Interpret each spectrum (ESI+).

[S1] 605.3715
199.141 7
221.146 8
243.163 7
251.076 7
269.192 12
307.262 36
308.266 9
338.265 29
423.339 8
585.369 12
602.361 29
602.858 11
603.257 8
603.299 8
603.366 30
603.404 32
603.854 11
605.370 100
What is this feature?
Not annotated. Elutes at 5.8 min.

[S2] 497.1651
89.060 11 C4H9O2+
133.087 10
134.088 3
151.038 100 C8H7O3+
152.043 11
153.055 6 C8H9O3+
154.064 5
169.048 18 C8H9O4+
177.116 2
185.079 36 C9H13O4+
251.163 5 C15H23O3+
267.126 4
267.162 3
295.082 5 C14H15O7+
313.091 18 C14H17O8+ (C9H12O4 lost)
437.219 2
495.250 4
495.294 4
What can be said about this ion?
Ion C23H29O12+, likely [M+H]+ of C23H28O12; structure open. Elutes at 3.2 min.
Candidates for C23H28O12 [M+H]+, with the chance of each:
- COc1cc(C(=O)OCC2OC(Oc3cc(OC)c(OC)c(OC)c3)C(O)C(O)C2O)ccc1O, p=0.52
- something else, p=0.48

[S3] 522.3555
184.072 100 C5H15NO4P+
185.078 8
199.162 3
227.203 4
234.079 3
242.280 3
307.266 3
311.256 3
339.205 3
339.288 3
343.245 5
456.173 3
497.311 4
512.345 3
518.293 3
519.325 16
520.337 12
522.358 34 C26H53NO7P+ precursor
What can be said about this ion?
The ion is C26H53NO7P+. Elutes at 6.1 min.

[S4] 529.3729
85.102 8
89.060 44
127.146 10
133.085 66
147.083 12
165.093 11
177.112 22
209.114 8
221.140 8
247.205 19 C17H27O+
291.230 33 C19H31O2+
292.236 10
315.179 10 C16H27O6+
335.257 8 C21H35O3+ (C8H18O5 lost)
359.216 7
403.235 40
527.345 17
529.370 100 C29H53O8+ precursor
Best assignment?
The ion is C29H53O8+. This ion alone may not settle the call. Elutes at 6.3 min.

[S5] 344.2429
76.039 29 C2H6NO2+
81.071 12 C6H9+
83.086 9 C6H11+
93.071 7
95.086 13 C7H11+
109.103 9
135.115 11
205.200 8
215.179 8 C16H23+ (C2H11NO5 lost)
233.193 14
234.197 7
249.186 7
251.201 65
280.226 8 C17H30NO2+ (CH2O2 + H2O lost)
308.220 25 C18H30NO3+ (2 H2O lost)
310.238 22
326.232 100 C18H32NO4+ (H2O lost)
327.238 18
Annotation?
Ion C18H34NO5+, likely [M+H]+ of C18H33NO5; structure open. Elutes at 3.7 min.
Candidates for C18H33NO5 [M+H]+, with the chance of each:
- 16-(carboxymethylamino)-16-oxohexadecanoic acid, O=C(O)CCCCCCCCCCCCCCC(=O)NCC(=O)O (in silico), p=0.09
- O=C(O)CNC(=O)CCCCCCCCC(=O)CCCCCCO (in silico), p=0.08
- something else, p=0.83

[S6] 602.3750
89.060 6 C4H9O2+
133.083 10
197.117 6 C11H17O3+
215.128 100 C11H19O4+
216.133 14
259.153 25 C13H23O5+
303.179 10 C15H27O6+
304.187 6
327.129 5 C12H23O10+
347.206 8
391.233 10
567.340 28
568.336 5
585.349 24 C27H53O13+ (NH3 lost)
586.353 5
599.286 9
600.338 7
602.375 91 C27H56NO13+ precursor
Identity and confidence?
Ion C27H56NO13+, likely [M+NH4]+ of C27H52O13; structure open. Elutes at 3.7 min.
Candidates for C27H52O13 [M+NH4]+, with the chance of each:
- O=C(O)CCCCCCCC(=O)OCCOCCOCCOCCOCCOCCOCCOCCOCCO (in silico), p=0.19
- something else, p=0.81

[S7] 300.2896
81.066 7
83.087 12
95.086 15 C7H11+
121.092 9
131.085 7
141.121 9
179.177 9
185.045 7
197.244 7
223.167 10
233.066 7
253.219 8
264.272 11
281.242 8
282.277 100 C18H36NO+ (H2O lost)
283.284 21
284.282 9
293.204 7
Identity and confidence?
The ion is C18H38NO2+. Elutes at 5.4 min.
